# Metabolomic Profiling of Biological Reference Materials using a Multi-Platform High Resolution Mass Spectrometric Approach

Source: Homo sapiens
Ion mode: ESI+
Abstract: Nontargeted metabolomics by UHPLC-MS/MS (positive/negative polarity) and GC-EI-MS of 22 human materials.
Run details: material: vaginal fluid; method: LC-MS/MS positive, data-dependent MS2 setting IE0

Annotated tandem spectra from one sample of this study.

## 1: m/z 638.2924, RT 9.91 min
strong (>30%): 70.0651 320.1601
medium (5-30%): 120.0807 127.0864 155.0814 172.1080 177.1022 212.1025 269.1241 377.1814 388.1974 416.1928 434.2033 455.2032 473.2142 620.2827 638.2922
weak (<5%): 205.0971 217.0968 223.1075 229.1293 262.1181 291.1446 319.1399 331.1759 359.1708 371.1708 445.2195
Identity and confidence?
Likely formula C31H39N7O8 ([M+H]+, ion C31H40N7O8+).
Fragment ions: 638.2922 = C31H40N7O8+ (precursor) | 620.2827 = C31H38N7O7+ (H2O lost) | 473.2142 = C22H29N6O6+ (C9H11NO2 lost) | 455.2032 = C22H27N6O5+ (C9H13NO3 lost) | 434.2033 = C20H28N5O6+ | 416.1928 = C20H26N5O5+ | 377.1814 = C18H25N4O5+ | 320.1601 = C16H22N3O4+ | 319.1399 = C15H19N4O4+ | 269.1241 = C11H17N4O4+ | 223.1075 = C11H15N2O3+ | 217.0968 = C12H13N2O2+ | 212.1025 = C9H14N3O3+ | 205.0971 = C11H13N2O2+ | 177.1022 = C10H13N2O+ | 172.1080 = C7H14N3O2+ | 155.0814 = C7H11N2O2+ | 127.0864 = C6H11N2O+ | 120.0807 = C8H10N+ | 70.0651 = C4H8N+

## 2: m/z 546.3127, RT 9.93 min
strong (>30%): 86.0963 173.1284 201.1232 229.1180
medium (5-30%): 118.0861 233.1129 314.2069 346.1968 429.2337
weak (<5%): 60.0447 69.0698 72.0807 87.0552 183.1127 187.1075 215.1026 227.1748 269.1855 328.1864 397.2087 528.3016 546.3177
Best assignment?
Likely formula C24H43N5O9 ([M+H]+, ion C24H44N5O9+).
Fragment ions: 546.3177 = C24H44N5O9+ (precursor) | 429.2337 = C19H33N4O7+ (C5H11NO2 lost) | 346.1968 = C15H28N3O6+ | 314.2069 = C15H28N3O4+ | 233.1129 = C9H17N2O5+ | 229.1180 = C10H17N2O4+ | 201.1232 = C9H17N2O3+ | 173.1284 = C8H17N2O2+ | 118.0861 = C5H12NO2+ | 86.0963 = C5H12N+

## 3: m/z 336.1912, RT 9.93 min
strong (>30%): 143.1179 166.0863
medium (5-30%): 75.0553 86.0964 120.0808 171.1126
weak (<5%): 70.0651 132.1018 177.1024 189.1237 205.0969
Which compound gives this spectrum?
Likely formula C17H25N3O4 ([M+H]+, ion C17H26N3O4+).
Fragment ions: 171.1126 = C8H15N2O2+ (C9H11NO2 lost) | 166.0863 = C9H12NO2+ (C8H14N2O2 lost) | 143.1179 = C7H15N2O+ (C10H11NO3 lost) | 120.0808 = C8H10N+ | 86.0964 = C5H12N+ | 75.0553 = C2H7N2O+
Ranked candidates for C17H25N3O4 [M+H]+: 20% Gly-Leu-Phe, CC(C)CC(NC(=O)CN)C(=O)NC(Cc1ccccc1)C(=O)O | 5% Leu-Gly-Phe, CC(C)CC(N)C(=O)NCC(=O)NC(Cc1ccccc1)C(=O)O | 4% Val-Ala-Phe, CC(NC(=O)C(N)C(C)C)C(=O)NC(Cc1ccccc1)C(=O)O | 71% not listed

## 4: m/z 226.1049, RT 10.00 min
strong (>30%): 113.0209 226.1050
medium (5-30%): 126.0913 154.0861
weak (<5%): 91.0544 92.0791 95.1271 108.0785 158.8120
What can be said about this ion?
Likely formula C9H17NO4 ([M+Na]+, ion C9H17NNaO4+).
Fragment ions: 226.1050 = C9H17NNaO4+ (precursor) | 154.0861 = C8H12NO2+ (CH5NaO2 lost) | 126.0913 = C7H12NO+ (C2H5NaO3 lost) | 113.0209 = C3H6NaO3+ (C6H11NO lost) | 108.0785 = C5H11NNa+ (C4H6O4 lost)
Ranked candidates for C9H17NO4 [M+Na]+: 13% N-Lactoyl-leucine (N-Lac-Leu), CC(C)CC(NC(=O)C(C)O)C(=O)O | 3% N-Lactoyl-isoleucine (N-Lac-Ile), CCC(C)C(NC(=O)C(C)O)C(=O)O (in silico) | 84% not listed

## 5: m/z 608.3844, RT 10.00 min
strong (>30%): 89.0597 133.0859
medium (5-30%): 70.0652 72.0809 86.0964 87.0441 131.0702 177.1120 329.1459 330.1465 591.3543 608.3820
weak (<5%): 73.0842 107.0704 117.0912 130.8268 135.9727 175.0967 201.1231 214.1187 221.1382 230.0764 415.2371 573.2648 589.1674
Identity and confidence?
The ion is C26H58NO14+.
Fragment ions: 608.3820 = C26H58NO14+ (precursor) | 330.1465 = C19H22O5+• | 177.1120 = C8H17O4+ | 133.0859 = C6H13O3+ | 131.0702 = C6H11O3+ | 89.0597 = C4H9O2+ | 87.0441 = C4H7O2+

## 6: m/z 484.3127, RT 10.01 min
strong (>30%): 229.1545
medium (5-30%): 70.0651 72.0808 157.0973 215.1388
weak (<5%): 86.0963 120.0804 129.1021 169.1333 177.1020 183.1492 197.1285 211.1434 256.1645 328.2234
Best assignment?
Likely formula C23H41N5O6 ([M+H]+, ion C23H42N5O6+).
Fragment ions: 328.2234 = C16H30N3O4+ (C7H12N2O2 lost) | 229.1545 = C11H21N2O3+ | 215.1388 = C10H19N2O3+ | 157.0973 = C7H13N2O2+ | 72.0808 = C4H10N+ | 70.0651 = C4H8N+

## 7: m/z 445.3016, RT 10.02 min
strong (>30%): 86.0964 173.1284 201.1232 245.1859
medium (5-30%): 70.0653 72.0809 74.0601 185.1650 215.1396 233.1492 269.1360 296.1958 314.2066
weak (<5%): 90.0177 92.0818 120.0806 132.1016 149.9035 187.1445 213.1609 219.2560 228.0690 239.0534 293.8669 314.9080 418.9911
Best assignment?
Likely formula C21H40N4O6 ([M+H]+, ion C21H41N4O6+).
Fragment ions: 314.2066 = C15H28N3O4+ (C6H13NO2 lost) | 296.1958 = C15H26N3O3+ (C6H15NO3 lost) | 245.1859 = C12H25N2O3+ | 233.1492 = C10H21N2O4+ | 215.1396 = C10H19N2O3+ | 201.1232 = C9H17N2O3+ | 187.1445 = C9H19N2O2+ | 185.1650 = C10H21N2O+ | 173.1284 = C8H17N2O2+ | 86.0964 = C5H12N+ | 74.0601 = C3H8NO+ | 72.0809 = C4H10N+ | 70.0653 = C4H8N+

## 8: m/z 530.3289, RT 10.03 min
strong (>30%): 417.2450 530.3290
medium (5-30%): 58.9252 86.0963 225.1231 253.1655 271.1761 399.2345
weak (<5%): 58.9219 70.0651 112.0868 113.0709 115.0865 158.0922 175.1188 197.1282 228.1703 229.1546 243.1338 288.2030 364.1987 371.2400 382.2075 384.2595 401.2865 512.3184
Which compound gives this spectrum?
Likely formula C23H43N7O7 ([M+H]+, ion C23H44N7O7+).
Fragment ions: 530.3290 = C23H44N7O7+ (precursor) | 512.3184 = C23H42N7O6+ (H2O lost) | 417.2450 = C17H33N6O6+ (C6H11NO lost) | 399.2345 = C17H31N6O5+ (C6H13NO2 lost) | 384.2595 = C18H34N5O4+ (C5H10N2O3 lost) | 271.1761 = C12H23N4O3+ | 253.1655 = C12H21N4O2+ | 225.1231 = C11H17N2O3+ | 175.1188 = C6H15N4O2+ | 115.0865 = C5H11N2O+ | 112.0868 = C5H10N3+ | 86.0963 = C5H12N+ | 70.0651 = C4H8N+
